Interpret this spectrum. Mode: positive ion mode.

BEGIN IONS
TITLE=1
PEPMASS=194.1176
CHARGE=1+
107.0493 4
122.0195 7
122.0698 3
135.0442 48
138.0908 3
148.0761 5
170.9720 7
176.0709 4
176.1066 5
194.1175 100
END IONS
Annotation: Composition C11H16NO2+; not identified further. (p = 1.00). RT = 37 s.
Peak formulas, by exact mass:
107.0493 C7H7O+ (loss of C4H9NO)
135.0442 C8H7O2+ (loss of C3H9N)
148.0761 C9H10NO+ (loss of C2H6O)
194.1175 C11H16NO2+ (precursor)

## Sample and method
Instrument: Q Exactive
Run type: blank
Dataset: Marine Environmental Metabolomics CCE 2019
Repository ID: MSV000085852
